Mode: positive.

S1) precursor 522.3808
132.1026:43[C6H14NO2+] 159.1188:41[C12H15+] 173.1380:26 197.0848:93 213.1645:30[C16H21+] 254.2029:28 335.2393:30 337.2550:43 338.2660:25 353.2437:44 355.2560:28 371.2540:53 389.2657:30 468.3481:100[C30H46NO3+] 469.3521:30 486.3552:77[C30H48NO4+] 504.3114:31 504.3659:83[C30H50NO5+] 519.3268:34 519.3669:26 520.3526:36 522.3884:50
Ion formula C30H52NO6+; adduct and structure open. Confidence 0.93. Retention time: 371 s.

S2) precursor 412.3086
85.0279:4[C4H5O2+] 95.0845:3 107.0869:3 117.0726:5 119.0862:100[C9H11+] 120.0872:5 121.1015:6[C9H13+] 135.0822:14[C9H11O+] 135.1151:4 169.1080:2 191.1829:5 192.1879:2 193.1578:2 199.1519:2 226.2782:2 251.1994:3 281.1416:4 393.2087:2 395.1175:2 396.3083:2 410.2917:3 412.3081:73[precursor]
Ion formula C23H42NO5+; adduct and structure open. Confidence 0.90. Retention time: 391 s.

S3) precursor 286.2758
82.0642:5[C5H8N+] 97.1022:9[C7H13+] 121.1012:7[C9H13+] 128.1373:5 158.0209:5 161.1334:9 170.0664:5 207.1500:6 215.1458:4 235.2438:4 238.2549:8[C16H32N+] 243.2568:5 250.2532:12[C17H32N+] 252.2669:15 268.2083:4 268.2662:100[C17H34NO+] 269.2709:10 270.2797:20 274.1072:6 279.1678:5 284.2778:5 286.2734:11[precursor]
Ion C17H36NO2+, likely [M+H]+ of C17H35NO2; structure open. Confidence 0.83. Retention time: 402 s.

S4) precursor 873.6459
159.1177:13[C12H15+] 161.1333:10[C12H17+] 199.1502:7[C15H19+] 299.2599:42[C18H35O3+] 300.2645:11 319.2436:6[C24H31+] 337.2550:22[C24H33O+] 338.2608:6 355.2638:19[C24H35O2+] 371.2978:5[C25H39O2+] 383.2962:66[C26H39O2+] 384.3025:14 401.3071:100[C26H41O3+] 402.3091:19 419.3169:85[C26H43O4+] 420.3212:28 422.2668:6 437.1951:16 440.2778:90 441.2813:16 484.2682:9 873.6476:7[precursor]
Ion formula C52H89O10+; adduct and structure open. Confidence 0.99. Retention time: 421 s.

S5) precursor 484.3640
81.0690:2[C6H9+] 85.0292:6[C4H5O2+] 104.1089:2[C5H14NO+] 107.0884:3 121.1006:3[C9H13+] 135.1175:5[C10H15+] 144.1040:3[C7H14NO2+] 165.1286:2[C11H17O+] 184.0726:4 211.2091:2[C14H27O+] 231.2189:1 249.2228:3[C17H29O+] 277.2162:8[C18H29O2+] 278.2199:2 285.2429:3[C17H33O3+] 303.2552:6[C17H35O4+] 304.2560:1 311.2605:3[C19H35O3+] 361.2409:3 379.2514:2 482.3282:5 484.3647:100[precursor]
acylcarnitine; CAR 20:2;O2; C27H49NO6; [M+H]+. Retention time: 436 s.

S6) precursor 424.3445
81.0704:1[C6H9+] 83.0855:1[C6H11+] 85.0280:13[C4H5O2+] 86.0311:1 95.0850:1[C7H11+] 111.1200:1 144.1030:2[C7H14NO2+] 209.1315:1[C16H17+] 365.2697:1[C22H37O4+] 405.3484:1 424.3442:100[precursor]
Ion formula C25H46NO4+; adduct and structure open. Likely class: Fatty Acyls. Confidence 1.00. Retention time: 463 s.

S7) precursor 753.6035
119.0877:3 135.1197:3 150.1376:8 151.1161:4 163.1517:5 177.1646:5[C13H21+] 181.1251:4 189.1638:3 195.1378:6[C12H19O2+] 203.1816:3 205.1642:4 209.1558:3 217.2023:6 249.1846:4 323.2816:4 341.2879:16[C24H37O+] 342.2897:3 359.2965:100[C24H39O2+] 360.3009:30 361.3084:7[C24H41O2+] 441.2224:4 717.5965:3
Ion formula C48H81O6+; adduct and structure open. Confidence 1.00. Retention time: 489 s.

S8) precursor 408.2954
81.0699:49[C6H9+] 95.0853:18[C7H11+] 107.0845:13[C8H11+] 109.0992:16 119.0117:7 121.1002:14[C9H13+] 123.1153:11 135.1190:18[C10H15+] 136.0431:100[C4H10NO2S+] 137.1339:14[C10H17+] 138.0359:9 148.0434:6[C5H10NO2S+] 149.1340:25[C11H17+] 163.1490:10[C12H19+] 177.1663:11[C13H21+] 189.1669:9[C11H25S+] 191.1799:12[C14H23+] 203.1812:6[C15H23+] 205.1945:11[C15H25+] 217.1971:6 273.2619:20 408.2930:68[precursor]
Ion C24H42NO2S+, likely [M+H]+ of C24H41NO2S; structure open. Confidence 0.94. Retention time: 493 s.
Chance of each structure for C24H41NO2S [M+H]+: COC(=O)C(N)CSCC=C(C)CCC=C(C)CCC=C(C)CCC=C(C)C 0.33 | COC(=O)C(CS)NCC=C(C)CCC=C(C)CCC=C(C)CCC=C(C)C 0.05 | COC(=O)C(N)CSC(C=C(C)CCC=C(C)C)CC=C(C)CCC=C(C)C 0.03 | none of these 0.59

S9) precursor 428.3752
83.0850:1[C6H11+] 85.0274:20[C4H5O2+] 153.9179:1 165.0927:4[C10H13O2+] 205.1245:2[C13H17O2+] 233.1024:1 267.2581:1 285.2902:1 300.1280:1 311.2961:1[C20H39O2+] 326.7754:2 357.6673:1 369.3039:8[C22H41O4+] 371.2950:1 380.3602:2 406.3072:1 410.3588:1 411.2580:1 424.3495:1 426.3214:2 426.3580:4 428.3753:100[precursor]
Ion formula C25H50NO4+; adduct and structure open. Confidence 0.92. Retention time: 530 s.

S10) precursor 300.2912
81.0676:3 95.0672:2 95.0842:5[C7H11+] 97.1006:2[C7H13+] 101.0590:2[C5H9O2+] 109.1003:3[C8H13+] 111.1151:2 123.1168:2[C9H15+] 131.0320:2 132.0452:3 141.1328:3 243.1036:2 253.2609:3 258.2833:2[C16H36NO+] 263.2391:6 276.1600:2 281.2558:4 282.2820:16[C18H36NO+] 283.2666:4[C18H35O2+] 284.2693:3 298.2469:2 300.2913:100[precursor]
Ion formula C18H38NO2+; adduct and structure open. Confidence 1.00. Retention time: 533 s.

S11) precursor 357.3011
81.0680:20 95.0847:35[C7H11+] 97.1016:30[C7H13+] 107.0842:11[C8H11+] 109.1035:10[C8H13+] 111.1196:11 121.1015:23[C9H13+] 123.1191:11[C9H15+] 125.0975:15[C8H13O+] 139.1173:12 149.1214:8 192.0570:9 207.1064:9 227.1418:13 247.2443:55[C18H31+] 248.2493:13 265.2521:100[C18H33O+] 266.2556:27 284.2651:12 335.2759:10 339.2894:67[C21H39O3+] 340.3005:24
Ion formula C21H41O4+; adduct and structure open. Confidence 0.99. Retention time: 584 s.

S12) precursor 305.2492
84.0849:8 93.0695:14[C7H9+] 95.0870:24[C7H11+] 107.0881:8 113.0607:9[C6H9O2+] 117.0707:17[C9H9+] 119.0877:23[C9H11+] 121.1024:30[C9H13+] 128.0604:9 131.0839:7 135.0821:8[C9H11O+] 135.1189:14[C10H15+] 145.1022:9[C11H13+] 147.1183:13[C11H15+] 161.0980:14[C11H13O+] 171.1173:20 193.0986:9 207.1398:26[C13H19O2+] 213.1858:9[C13H25O2+] 221.1488:16 287.2422:10 305.2487:100[precursor]
Ion formula C20H33O2+; adduct and structure open. Confidence 1.00. Retention time: 586 s.

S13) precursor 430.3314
95.0878:5[C7H11+] 101.0735:4 101.0801:6 103.0528:5[C8H7+] 104.0690:6 120.0827:41[C8H10N+] 121.0811:4 121.1000:5[C9H13+] 132.1002:4 146.0643:4 165.0915:6[C10H13O2+] 166.0876:100[C9H12NO2+] 167.0919:16 167.1434:4 179.0343:5 189.0799:4 191.1922:4 254.1873:4 338.2498:5 369.3511:4 428.3571:9 430.3300:27[precursor]
Ion formula C27H44NO3+; adduct and structure open. Confidence 0.94. Retention time: 628 s.

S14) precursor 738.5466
132.1016:5[C6H14NO2+] 184.0724:7[C5H15NO4P+] 186.1192:5 201.1649:4[C15H21+] 236.1720:4 241.1863:5 295.2301:4[C18H31O3+] 412.1859:6[C20H31NO6P+] 438.3015:4[C21H45NO6P+] 455.2077:4 480.2830:4 498.2945:9[C26H45NO6P+] 541.4784:5 554.3723:4 566.5182:5[C35H68NO4+] 577.4911:6 585.2637:4 644.5402:4 645.4037:4 735.4780:11 736.4572:7 738.5471:100[precursor]
[M+H]+ of PC O-34:5, C42H76NO7P (rule-based lipid annotation). Retention time: 740 s.

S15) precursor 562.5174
83.0878:3 97.0983:2 136.1193:2 149.1354:3 173.0949:6[C12H13O+] 252.2686:17[C17H34N+] 253.2649:2 258.1539:6 264.2686:100[C18H34N+] 265.2706:20 282.2780:19[C18H36NO+] 283.2729:3 330.2518:8 405.3790:2 406.3720:3 526.5012:10[C36H64NO+] 544.3893:2 544.5066:64[C36H66NO2+] 545.5098:22 546.5090:3 559.4719:4 560.4677:2
Ion C36H68NO3+, likely [M+H]+ of C36H67NO3; structure open. Confidence 0.96. Retention time: 797 s.

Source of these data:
Organism or sample type: Mus musculus
MS platform: maXis
Treatment: high-fat diet
Health: NASH, obese, no b or t cells
Antibiotics: none
Method: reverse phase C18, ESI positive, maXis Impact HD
Time: 6 months
Material: feces
Extract: ethanol-water (9:1)
Strain: C57Bl/6
Data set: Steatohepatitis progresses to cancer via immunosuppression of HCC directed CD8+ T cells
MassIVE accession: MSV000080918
